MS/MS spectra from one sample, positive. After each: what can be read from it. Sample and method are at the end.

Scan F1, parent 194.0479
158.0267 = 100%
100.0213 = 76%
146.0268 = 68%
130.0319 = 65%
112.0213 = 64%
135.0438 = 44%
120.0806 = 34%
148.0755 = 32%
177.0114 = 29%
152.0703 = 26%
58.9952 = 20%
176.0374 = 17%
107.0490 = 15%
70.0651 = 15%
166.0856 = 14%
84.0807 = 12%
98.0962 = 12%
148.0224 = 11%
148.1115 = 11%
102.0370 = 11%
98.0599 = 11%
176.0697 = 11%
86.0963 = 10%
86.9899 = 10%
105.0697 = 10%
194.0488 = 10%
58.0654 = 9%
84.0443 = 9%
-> C6H12NO4S+; most likely C6H11NO4S as [M+H]+. No structure assigned. Elutes at 0.6 min.
Possible structures for C6H11NO4S [M+H]+ (probability): 2-(1,2-dihydroxyethyl)-1,3-thiazolidine-4-carboxylic acid, O=C(O)C1CSC(C(O)CO)N1 (15%); none of these (85%)
Peaks: 58.0654 C3H8N+; 58.9952 C2H3S+; 70.0651 C4H8N+; 84.0443 C4H6NO+; 84.0807 C5H10N+; 86.0963 C5H12N+; 86.9899 C3H3OS+; 98.0599 C5H8NO+; 98.0962 C6H12N+; 100.0213 C4H6NS+; 102.0370 C4H8NS+; 112.0213 C5H6NS+; 130.0319 C5H8NOS+; 146.0268 C5H8NO2S+; 158.0267 C6H8NO2S+; 176.0374 C6H10NO3S+; 194.0488 C6H12NO4S+ (precursor)

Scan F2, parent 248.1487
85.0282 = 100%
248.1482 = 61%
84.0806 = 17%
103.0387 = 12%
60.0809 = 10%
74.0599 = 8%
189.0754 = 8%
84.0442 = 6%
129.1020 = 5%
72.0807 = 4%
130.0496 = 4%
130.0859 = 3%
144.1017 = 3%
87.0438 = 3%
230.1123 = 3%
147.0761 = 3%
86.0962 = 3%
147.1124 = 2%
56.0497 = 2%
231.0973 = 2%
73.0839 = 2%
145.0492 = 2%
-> Level 3: CAR 4:0;O | C11H21NO5 | [M+H]+. Elutes at 0.3 min.
Peaks: 60.0809 C3H10N+; 74.0599 C3H8NO+; 84.0442 C4H6NO+; 84.0806 C5H10N+; 85.0282 C4H5O2+; 103.0387 C4H7O3+; 189.0754 C8H13O5+; 248.1482 C11H22NO5+ (precursor)

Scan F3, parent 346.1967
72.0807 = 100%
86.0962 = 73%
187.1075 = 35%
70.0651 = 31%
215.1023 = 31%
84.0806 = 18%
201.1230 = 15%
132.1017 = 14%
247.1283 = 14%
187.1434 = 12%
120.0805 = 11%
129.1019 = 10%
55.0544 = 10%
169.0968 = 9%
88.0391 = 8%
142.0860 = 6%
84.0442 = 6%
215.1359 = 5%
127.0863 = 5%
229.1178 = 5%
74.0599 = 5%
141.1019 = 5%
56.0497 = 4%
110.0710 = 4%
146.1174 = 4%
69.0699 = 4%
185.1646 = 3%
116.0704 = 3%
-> C15H28N3O6+; most likely C15H27N3O6 as [M+H]+. No structure assigned. Elutes at 2.2 min.
Possible structures for C15H27N3O6 [M+H]+ (probability): Val-Asp-Ile, CCC(C)C(NC(=O)C(CC(=O)O)NC(=O)C(N)C(C)C)C(=O)O (9%); Val-Asp-Leu, CC(C)CC(NC(=O)C(CC(=O)O)NC(=O)C(N)C(C)C)C(=O)O (7%); none of these (84%)
Peaks: 55.0544 C4H7+; 56.0497 C3H6N+; 69.0699 C5H9+; 70.0651 C4H8N+; 72.0807 C4H10N+; 74.0599 C3H8NO+; 84.0442 C4H6NO+; 84.0806 C5H10N+; 86.0962 C5H12N+; 88.0391 C3H6NO2+; 110.0710 C5H8N3+; 120.0805 C8H10N+; 127.0863 C6H11N2O+; 129.1019 C6H13N2O+; 132.1017 C6H14NO2+; 141.1019 C7H13N2O+; 142.0860 C7H12NO2+; 146.1174 C7H16NO2+; 169.0968 C8H13N2O2+; 187.1075 C8H15N2O3+; 187.1434 C9H19N2O2+; 201.1230 C9H17N2O3+; 215.1023 C9H15N2O4+; 229.1178 C10H17N2O4+; 247.1283 C10H19N2O5+

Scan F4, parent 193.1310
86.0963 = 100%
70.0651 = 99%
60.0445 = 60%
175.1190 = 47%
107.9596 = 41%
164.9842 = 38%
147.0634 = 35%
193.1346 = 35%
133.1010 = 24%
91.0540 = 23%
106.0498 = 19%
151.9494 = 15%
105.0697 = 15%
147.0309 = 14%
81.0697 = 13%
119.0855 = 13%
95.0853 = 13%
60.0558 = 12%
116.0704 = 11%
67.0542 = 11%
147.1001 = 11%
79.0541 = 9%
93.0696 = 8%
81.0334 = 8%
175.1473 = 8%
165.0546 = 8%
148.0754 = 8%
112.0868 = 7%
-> Ion formula C11H17N2O+; adduct and structure open. Elutes at 0.6 min.
Peaks: 60.0445 C2H6NO+; 67.0542 C5H7+; 70.0651 C4H8N+; 79.0541 C6H7+; 81.0334 C5H5O+; 81.0697 C6H9+; 86.0963 C5H12N+; 91.0540 C7H7+; 93.0696 C7H9+; 95.0853 C7H11+; 105.0697 C8H9+; 119.0855 C9H11+; 133.1010 C10H13+; 148.0754 C9H10NO+; 193.1346 C11H17N2O+ (precursor)

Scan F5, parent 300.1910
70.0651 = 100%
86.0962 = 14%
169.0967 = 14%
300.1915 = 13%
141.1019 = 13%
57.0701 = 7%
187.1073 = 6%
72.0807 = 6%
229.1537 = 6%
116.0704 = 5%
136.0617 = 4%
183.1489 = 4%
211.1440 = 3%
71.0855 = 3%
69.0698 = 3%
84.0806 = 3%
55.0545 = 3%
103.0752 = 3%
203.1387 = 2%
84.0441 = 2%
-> Level 3: related to the [M+H]+ ion of Pro-ile, CCC(C)C(NC(=O)C1CCCN1)C(=O)O, with +C3H5NO (+71.0371 Da). Ion C14H26N3O4+, neutral C14H25N3O4. The formula is firmer than the structure. Elutes at 1.8 min.
Peaks: 55.0545 C4H7+; 69.0698 C5H9+; 70.0651 C4H8N+; 72.0807 C4H10N+; 84.0441 C4H6NO+; 84.0806 C5H10N+; 86.0962 C5H12N+; 116.0704 C5H10NO2+; 141.1019 C7H13N2O+; 183.1489 C10H19N2O+; 187.1073 C8H15N2O3+; 203.1387 C9H19N2O3+; 229.1537 C11H21N2O3+; 300.1915 C14H26N3O4+ (precursor)

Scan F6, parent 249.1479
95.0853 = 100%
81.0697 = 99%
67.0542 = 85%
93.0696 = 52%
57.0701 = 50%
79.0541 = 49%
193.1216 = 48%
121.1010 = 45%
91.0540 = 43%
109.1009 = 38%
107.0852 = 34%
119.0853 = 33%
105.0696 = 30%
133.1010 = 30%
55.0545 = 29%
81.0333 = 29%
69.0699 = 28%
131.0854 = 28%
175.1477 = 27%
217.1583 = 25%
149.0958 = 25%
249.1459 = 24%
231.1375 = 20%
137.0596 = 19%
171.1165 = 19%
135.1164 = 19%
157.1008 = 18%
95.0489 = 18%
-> Ion formula C15H21O3+; adduct and structure open. Elutes at 0.1 min.
Peaks: 55.0545 C4H7+; 57.0701 C4H9+; 67.0542 C5H7+; 69.0699 C5H9+; 79.0541 C6H7+; 81.0333 C5H5O+; 81.0697 C6H9+; 91.0540 C7H7+; 93.0696 C7H9+; 95.0489 C6H7O+; 95.0853 C7H11+; 105.0696 C8H9+; 107.0852 C8H11+; 109.1009 C8H13+; 119.0853 C9H11+; 121.1010 C9H13+; 131.0854 C10H11+; 133.1010 C10H13+; 135.1164 C10H15+; 137.0596 C8H9O2+; 149.0958 C10H13O+; 157.1008 C12H13+; 171.1165 C13H15+; 175.1477 C13H19+; 193.1216 C12H17O2+; 231.1375 C15H19O2+; 249.1459 C15H21O3+ (precursor)

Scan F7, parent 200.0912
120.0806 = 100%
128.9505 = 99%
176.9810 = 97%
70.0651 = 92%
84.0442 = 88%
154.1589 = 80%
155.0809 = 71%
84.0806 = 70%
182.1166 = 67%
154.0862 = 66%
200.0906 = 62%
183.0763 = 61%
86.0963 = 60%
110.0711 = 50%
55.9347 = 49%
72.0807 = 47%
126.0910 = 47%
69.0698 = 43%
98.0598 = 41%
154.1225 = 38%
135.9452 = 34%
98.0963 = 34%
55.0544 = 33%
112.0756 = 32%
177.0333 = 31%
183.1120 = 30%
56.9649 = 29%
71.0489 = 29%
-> Ion formula C9H14NO4+; adduct and structure open. Elutes at 1.4 min.
Peaks: 55.0544 C4H7+; 69.0698 C5H9+; 70.0651 C4H8N+; 71.0489 C4H7O+; 72.0807 C4H10N+; 84.0442 C4H6NO+; 84.0806 C5H10N+; 86.0963 C5H12N+; 98.0598 C5H8NO+; 98.0963 C6H12N+; 112.0756 C6H10NO+; 120.0806 C8H10N+; 126.0910 C7H12NO+; 154.0862 C8H12NO2+; 200.0906 C9H14NO4+ (precursor)

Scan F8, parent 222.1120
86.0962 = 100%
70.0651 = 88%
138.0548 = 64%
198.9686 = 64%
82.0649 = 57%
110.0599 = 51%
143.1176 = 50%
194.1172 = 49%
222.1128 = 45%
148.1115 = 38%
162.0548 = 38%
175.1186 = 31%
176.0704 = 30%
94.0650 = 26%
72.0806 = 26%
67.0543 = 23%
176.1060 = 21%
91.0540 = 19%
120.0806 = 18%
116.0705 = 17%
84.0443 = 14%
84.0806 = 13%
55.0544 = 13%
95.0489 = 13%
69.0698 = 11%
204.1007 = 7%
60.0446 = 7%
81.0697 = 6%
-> Ion formula C12H16NO3+; adduct and structure open. Elutes at 1.8 min.
Possible structures (probability): CCC(C)C1C(=O)OCc2ccc(C=O)n21 as [M+H]+ (22%); CC(C)CC1C(=O)OCc2ccc(C=O)n21 as [M+H]+ (6%); 1-(5-carboxypentyl)pyrraline, O=Cc1ccc(CO)n1CCCCCC(=O)O as [M+H-H2O]+ (5%); none of these (67%)
Peaks: 55.0544 C4H7+; 60.0446 C2H6NO+; 67.0543 C5H7+; 69.0698 C5H9+; 70.0651 C4H8N+; 72.0806 C4H10N+; 81.0697 C6H9+; 82.0649 C5H8N+; 84.0443 C4H6NO+; 84.0806 C5H10N+; 86.0962 C5H12N+; 91.0540 C7H7+; 94.0650 C6H8N+; 95.0489 C6H7O+; 110.0599 C6H8NO+; 116.0705 C5H10NO2+; 120.0806 C8H10N+; 138.0548 C7H8NO2+; 148.1115 C10H14N+; 162.0548 C9H8NO2+; 176.0704 C10H10NO2+; 176.1060 C11H14NO+; 194.1172 C11H16NO2+; 204.1007 C12H14NO2+; 222.1128 C12H16NO3+ (precursor)

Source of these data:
Sample origin: Mus musculus
Instrument: Q Exactive
Stomach position: left
Material: stomach tissue
Time: 89 days
Health: Chagas disease (infected)
Method: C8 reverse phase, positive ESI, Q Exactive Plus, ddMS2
Study: Mice GIMap Stomach Positive
